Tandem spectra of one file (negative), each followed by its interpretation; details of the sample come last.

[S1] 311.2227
99.081   0.02 [C6H11O-]
155.108   0.04 [C9H15O2-]
181.123   0.04 [C11H17O2-]
183.102   0.06 [C10H15O3-]
223.207   0.03 [C15H27O- loss of C3H4O3]
293.212   0.12 [C18H29O3- loss of H2O]
311.223   1.00 [C18H31O4- precursor]
ID: Ion C18H31O4-, likely [M-H]- of C18H32O4; structure open.

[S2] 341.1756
109.066   0.37 [C7H9O-]
133.066   0.27 [C9H9O-]
149.061   0.21 [C9H9O2-]
151.076   0.37 [C9H11O2-]
176.048   0.14 [C10H8O3-•]
195.066   0.60 [C10H11O4-]
253.160   0.12 [C18H21O- loss of C3H4O3]
267.139   0.10 [C18H19O2- loss of C3H6O2]
269.154   0.09 [C18H21O2- loss of C3H4O2]
279.175   0.42 [C20H23O- loss of CH2O3]
281.155   0.13 [C19H21O2- loss of C2H4O2]
297.185   0.21 [C20H25O2- loss of CO2]
323.165   0.48 [C21H23O3- loss of H2O]
341.176   1.00 [C21H25O4- precursor]
ID: The ion is C21H25O4-.

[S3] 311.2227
99.082   0.08 [C6H11O-]
155.108   0.06 [C9H15O2-]
183.102   0.07 [C10H15O3-]
293.212   0.12 [C18H29O3- loss of H2O]
311.223   1.00 [C18H31O4- precursor]
ID: The ion is C18H31O4-. Class: Fatty Acyls.

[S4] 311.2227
59.013   0.03 [C2H3O2-]
155.108   0.04 [C9H15O2-]
181.124   0.03 [C11H17O2-]
183.103   0.05 [C10H15O3-]
223.207   0.03 [C15H27O- loss of C3H4O3]
293.212   0.12 [C18H29O3- loss of H2O]
311.223   1.00 [C18H31O4- precursor]
ID: Ion C18H31O4-, likely [M-H]- of C18H32O4; structure open.

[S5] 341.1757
109.066   0.10 [C7H9O-]
133.066   0.05 [C9H9O-]
149.061   0.03 [C9H9O2-]
151.076   0.15 [C9H11O2-]
195.066   0.37 [C10H11O4-]
253.160   0.05 [C18H21O- loss of C3H4O3]
255.175   0.05 [C18H23O- loss of C3H2O3]
279.175   0.27 [C20H23O- loss of CH2O3]
281.155   0.08 [C19H21O2- loss of C2H4O2]
282.162   0.04 [C19H22O2-•]
295.171   0.03 [C20H23O2- loss of CH2O2]
297.186   0.12 [C20H25O2- loss of CO2]
323.165   0.27 [C21H23O3- loss of H2O]
341.176   1.00 [C21H25O4- precursor]
ID: The ion is C21H25O4-.

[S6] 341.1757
109.066   0.15 [C7H9O-]
133.066   0.06 [C9H9O-]
149.060   0.07 [C9H9O2-]
150.069   0.07 [C9H10O2-•]
151.077   0.26 [C9H11O2-]
195.066   0.65 [C10H11O4-]
255.175   0.07 [C18H23O- loss of C3H2O3]
267.139   0.07 [C18H19O2- loss of C3H6O2]
279.175   0.15 [C20H23O- loss of CH2O3]
282.162   0.11 [C19H22O2-•]
297.186   0.23 [C20H25O2- loss of CO2]
313.181   0.08 [C20H25O3- loss of CO]
323.165   0.08 [C21H23O3- loss of H2O]
341.176   1.00 [C21H25O4- precursor]
ID: The ion is C21H25O4-.

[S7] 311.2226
155.108   0.05 [C9H15O2-]
181.123   0.03 [C11H17O2-]
183.103   0.05 [C10H15O3-]
293.212   0.11 [C18H29O3- loss of H2O]
311.223   1.00 [C18H31O4- precursor]
ID: The ion is C18H31O4-. Class: Fatty Acyls.

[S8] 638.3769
88.040   0.06 [C3H6NO2-]
327.204   0.15 [C15H27N4O4-]
467.325   0.06 [C24H43N4O5-]
592.372   1.00 [C30H50N5O7- loss of CH2O2]
ID: The ion is C31H52N5O9-. Class: Peptidomimetics.

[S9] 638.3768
78.959   0.18
88.040   0.24 [C3H6NO2-]
115.088   0.14 [C5H11N2O-]
154.098   0.11 [C7H12N3O-]
210.162   0.14 [C11H20N3O-]
228.172   0.15 [C11H22N3O2-]
327.204   0.23 [C15H27N4O4-]
467.325   0.11 [C24H43N4O5-]
592.372   1.00 [C30H50N5O7- loss of CH2O2]
ID: Tentative composition C31H52N5O9-. Class: Peptidomimetics.

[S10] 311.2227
59.014   0.03 [C2H3O2-]
155.108   0.04 [C9H15O2-]
181.124   0.03 [C11H17O2-]
183.103   0.05 [C10H15O3-]
223.207   0.05 [C15H27O- loss of C3H4O3]
267.200   0.03
293.212   0.12 [C18H29O3- loss of H2O]
311.223   1.00 [C18H31O4- precursor]
ID: Ion C18H31O4-, likely [M-H]- of C18H32O4; structure open.

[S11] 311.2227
59.014   0.05 [C2H3O2-]
99.082   0.10 [C6H11O-]
155.108   0.05 [C9H15O2-]
183.102   0.07 [C10H15O3-]
293.212   0.13 [C18H29O3- loss of H2O]
311.223   1.00 [C18H31O4- precursor]
ID: The ion is C18H31O4-.

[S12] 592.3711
88.040   0.10 [C3H6NO2-]
154.099   0.04 [C7H12N3O-]
159.078   0.03 [C6H11N2O3-]
172.109   0.04 [C7H14N3O2-]
193.135   0.04 [C11H17N2O-]
228.172   0.06 [C11H22N3O2-]
309.193   0.03 [C15H25N4O3-]
318.219   0.05 [C18H28N3O2-]
327.204   0.19 [C15H27N4O4-]
336.230   0.03 [C18H30N3O3-]
341.220   0.03 [C16H29N4O4-]
410.242   0.04 [C19H32N5O5-]
467.324   0.05 [C24H43N4O5-]
592.373   1.00 [C30H50N5O7- precursor]
ID: The ion is C30H50N5O7-. Co-elutes with S8, which gives this ion as a fragment: possibly formed in the source.
